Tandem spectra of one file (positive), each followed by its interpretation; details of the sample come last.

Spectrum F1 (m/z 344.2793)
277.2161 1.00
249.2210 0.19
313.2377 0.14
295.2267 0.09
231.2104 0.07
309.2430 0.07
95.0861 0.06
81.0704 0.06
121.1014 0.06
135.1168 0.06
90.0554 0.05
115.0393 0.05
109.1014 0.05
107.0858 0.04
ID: The ion is C19H38NO4+. Confidence 1.00. RT 10.8 min.
Peak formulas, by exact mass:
- 313.2377 C18H33O4+
- 309.2430 C19H33O3+
- 295.2267 C18H31O3+
- 277.2161 C18H29O2+
- 249.2210 C17H29O+
- 231.2104 C17H27+
- 135.1168 C10H15+
- 121.1014 C9H13+
- 115.0393 C5H7O3+
- 109.1014 C8H13+
- 107.0858 C8H11+
- 95.0861 C7H11+
- 81.0704 C6H9+

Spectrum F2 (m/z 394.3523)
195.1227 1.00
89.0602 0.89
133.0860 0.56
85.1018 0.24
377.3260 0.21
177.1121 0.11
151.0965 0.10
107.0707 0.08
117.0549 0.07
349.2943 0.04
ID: C21H48NO5+; most likely C21H44O5 as [M+NH4]+. No structure assigned. Class: Organooxygen compounds. Confidence 0.96. RT 10.9 min.
Ranked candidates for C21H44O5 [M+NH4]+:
- 2-[2-[2-(2-tridecoxyethoxy)ethoxy]ethoxy]ethanol, CCCCCCCCCCCCCOCCOCCOCCOCCO: 13%
- 2-[2-[2-(2-tridecan-7-yloxyethoxy)ethoxy]ethoxy]ethanol, CCCCCCC(CCCCCC)OCCOCCOCCOCCO: 6%
- CCCCCCCCCCCC(C)OCCOCCOCCOCCO (in silico): 4%
- something else: 77%
Peak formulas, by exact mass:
- 377.3260 C21H45O5+
- 349.2943 C19H41O5+
- 195.1227 C8H19O5+
- 151.0965 C6H15O4+
- 117.0549 C5H9O3+
- 107.0707 C4H11O3+
- 85.1018 C6H13+

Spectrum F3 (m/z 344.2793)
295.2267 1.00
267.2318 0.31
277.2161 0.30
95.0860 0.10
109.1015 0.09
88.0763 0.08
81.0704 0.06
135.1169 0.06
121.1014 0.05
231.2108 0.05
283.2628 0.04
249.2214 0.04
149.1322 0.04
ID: The ion is C19H38NO4+. Class: Fatty Acyls. Confidence 1.00. RT 10.6 min.
Peak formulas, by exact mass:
- 295.2267 C18H31O3+
- 283.2628 C18H35O2+
- 277.2161 C18H29O2+
- 267.2318 C17H31O2+
- 249.2214 C17H29O+
- 231.2108 C17H27+
- 149.1322 C11H17+
- 135.1169 C10H15+
- 121.1014 C9H13+
- 109.1015 C8H13+
- 95.0860 C7H11+
- 81.0704 C6H9+

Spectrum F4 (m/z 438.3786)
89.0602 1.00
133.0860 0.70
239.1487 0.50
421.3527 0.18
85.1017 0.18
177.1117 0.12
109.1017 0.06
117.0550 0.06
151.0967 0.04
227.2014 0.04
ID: C23H52NO6+; most likely C23H48O6 as [M+NH4]+. No structure assigned. Class: Organooxygen compounds. Confidence 0.96. RT 11.0 min.
Ranked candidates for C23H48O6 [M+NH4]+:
- 2-[2-[2-[2-(2-tridecoxyethoxy)ethoxy]ethoxy]ethoxy]ethanol, CCCCCCCCCCCCCOCCOCCOCCOCCOCCO: 30%
- something else: 70%
Peak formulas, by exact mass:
- 421.3527 C23H49O6+
- 239.1487 C10H23O6+
- 227.2014 C14H27O2+
- 151.0967 C6H15O4+
- 117.0550 C5H9O3+
- 109.1017 C8H13+
- 85.1017 C6H13+

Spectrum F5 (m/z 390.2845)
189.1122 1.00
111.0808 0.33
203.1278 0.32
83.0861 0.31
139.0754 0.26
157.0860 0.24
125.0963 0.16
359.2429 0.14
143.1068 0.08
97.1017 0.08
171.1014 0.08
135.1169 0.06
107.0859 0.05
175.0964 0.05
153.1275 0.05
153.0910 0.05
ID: The ion is C20H40NO6+. Confidence 0.99. RT 10.7 min.
Peak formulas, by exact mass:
- 359.2429 C19H35O6+
- 203.1278 C10H19O4+
- 189.1122 C9H17O4+
- 175.0964 C8H15O4+
- 171.1014 C9H15O3+
- 157.0860 C8H13O3+
- 153.1275 C10H17O+
- 153.0910 C9H13O2+
- 143.1068 C8H15O2+
- 139.0754 C8H11O2+
- 135.1169 C10H15+
- 125.0963 C8H13O+
- 111.0808 C7H11O+
- 107.0859 C8H11+
- 97.1017 C7H13+
- 83.0861 C6H11+

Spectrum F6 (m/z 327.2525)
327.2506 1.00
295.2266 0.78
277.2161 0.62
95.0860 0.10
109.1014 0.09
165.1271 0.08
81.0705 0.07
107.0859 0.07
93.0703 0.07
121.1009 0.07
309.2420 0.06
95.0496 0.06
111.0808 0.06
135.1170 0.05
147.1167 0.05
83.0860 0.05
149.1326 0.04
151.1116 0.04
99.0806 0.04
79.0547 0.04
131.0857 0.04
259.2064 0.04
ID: No annotation. RT 10.6 min.

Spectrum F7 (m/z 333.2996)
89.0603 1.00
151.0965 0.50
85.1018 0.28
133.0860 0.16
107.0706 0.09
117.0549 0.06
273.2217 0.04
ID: The ion is C19H41O4+. Class: Organooxygen compounds. Confidence 1.00. RT 11.0 min.
Peak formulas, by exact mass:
- 151.0965 C6H15O4+
- 117.0549 C5H9O3+
- 107.0706 C4H11O3+
- 85.1018 C6H13+

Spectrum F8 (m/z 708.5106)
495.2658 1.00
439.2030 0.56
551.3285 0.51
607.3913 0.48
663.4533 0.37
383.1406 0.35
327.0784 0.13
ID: Not annotated. RT 11.0 min.

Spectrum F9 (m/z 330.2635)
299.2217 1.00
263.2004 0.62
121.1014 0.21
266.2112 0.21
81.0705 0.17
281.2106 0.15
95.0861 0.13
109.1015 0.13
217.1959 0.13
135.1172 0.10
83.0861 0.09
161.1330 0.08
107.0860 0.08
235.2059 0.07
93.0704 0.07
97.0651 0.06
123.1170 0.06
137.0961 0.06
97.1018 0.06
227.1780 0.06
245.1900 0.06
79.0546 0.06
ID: The ion is C18H36NO4+. Confidence 1.00. RT 10.7 min.
Peak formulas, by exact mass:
- 299.2217 C17H31O4+
- 266.2112 C16H28NO2+
- 263.2004 C17H27O2+
- 245.1900 C17H25O+
- 235.2059 C16H27O+
- 217.1959 C16H25+
- 161.1330 C12H17+
- 137.0961 C9H13O+
- 135.1172 C10H15+
- 123.1170 C9H15+
- 121.1014 C9H13+
- 109.1015 C8H13+
- 107.0860 C8H11+
- 97.1018 C7H13+
- 97.0651 C6H9O+
- 95.0861 C7H11+
- 93.0704 C7H9+
- 83.0861 C6H11+
- 81.0705 C6H9+
- 79.0546 C6H7+

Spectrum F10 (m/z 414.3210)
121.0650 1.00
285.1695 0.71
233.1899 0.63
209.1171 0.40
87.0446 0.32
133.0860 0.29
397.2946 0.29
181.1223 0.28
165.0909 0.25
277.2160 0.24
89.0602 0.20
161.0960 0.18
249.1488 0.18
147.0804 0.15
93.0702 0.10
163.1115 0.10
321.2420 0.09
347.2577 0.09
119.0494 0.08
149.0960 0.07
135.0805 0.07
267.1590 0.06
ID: The ion is C23H44NO5+. Class: Benzene and substituted derivatives. Confidence 1.00. RT 10.6 min.
Peak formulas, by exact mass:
- 397.2946 C23H41O5+
- 347.2577 C22H35O3+
- 321.2420 C20H33O3+
- 285.1695 C15H25O5+
- 209.1171 C12H17O3+
- 181.1223 C11H17O2+
- 165.0909 C10H13O2+
- 163.1115 C11H15O+
- 161.0960 C11H13O+
- 149.0960 C10H13O+
- 147.0804 C10H11O+
- 135.0805 C9H11O+
- 121.0650 C8H9O+
- 119.0494 C8H7O+
- 93.0702 C7H9+
- 87.0446 C4H7O2+

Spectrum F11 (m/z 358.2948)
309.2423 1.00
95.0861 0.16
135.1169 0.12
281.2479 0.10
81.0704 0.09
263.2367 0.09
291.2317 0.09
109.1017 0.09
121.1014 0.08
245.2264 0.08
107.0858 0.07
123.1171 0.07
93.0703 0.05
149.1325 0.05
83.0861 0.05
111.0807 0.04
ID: C20H40NO4+; most likely C20H36O4 as [M+NH4]+. No structure assigned. Confidence 0.98. RT 10.6 min.
Peak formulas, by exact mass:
- 309.2423 C19H33O3+
- 291.2317 C19H31O2+
- 281.2479 C18H33O2+
- 263.2367 C18H31O+
- 245.2264 C18H29+
- 149.1325 C11H17+
- 135.1169 C10H15+
- 123.1171 C9H15+
- 121.1014 C9H13+
- 111.0807 C7H11O+
- 109.1017 C8H13+
- 107.0858 C8H11+
- 95.0861 C7H11+
- 93.0703 C7H9+
- 83.0861 C6H11+
- 81.0704 C6H9+

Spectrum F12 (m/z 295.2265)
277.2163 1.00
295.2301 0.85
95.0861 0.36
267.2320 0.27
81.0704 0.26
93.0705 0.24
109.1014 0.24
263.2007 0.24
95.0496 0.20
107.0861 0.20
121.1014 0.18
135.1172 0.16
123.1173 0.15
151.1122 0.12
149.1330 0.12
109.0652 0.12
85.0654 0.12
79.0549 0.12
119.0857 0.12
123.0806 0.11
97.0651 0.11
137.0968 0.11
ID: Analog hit: 8-[3-oxo-2-[(E)-pent-2-enyl]cyclopenten-1-yl]octanoic acid | CCC=CCC1=C(CCCCCCCC(=O)O)CCC1=O | [M+H]+ | delta +2.0157 | +H2. (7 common, 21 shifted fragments) Ion C18H31O3+, neutral C18H30O3. Treat the relationship as a lead only. May be an in-source fragment of F6. RT 10.6 min.
Peak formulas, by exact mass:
- 295.2301 C18H31O3+ precursor
- 277.2163 C18H29O2+
- 151.1122 C10H15O+
- 149.1330 C11H17+
- 137.0968 C9H13O+
- 135.1172 C10H15+
- 123.1173 C9H15+
- 123.0806 C8H11O+
- 121.1014 C9H13+
- 119.0857 C9H11+
- 109.1014 C8H13+
- 109.0652 C7H9O+
- 107.0861 C8H11+
- 97.0651 C6H9O+
- 95.0861 C7H11+
- 95.0496 C6H7O+
- 93.0705 C7H9+
- 81.0704 C6H9+
- 79.0549 C6H7+

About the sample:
MS platform: Q Exactive
Sample: method: acidic mobile phase; run type: pooled QC
Title: 2D-DOM I
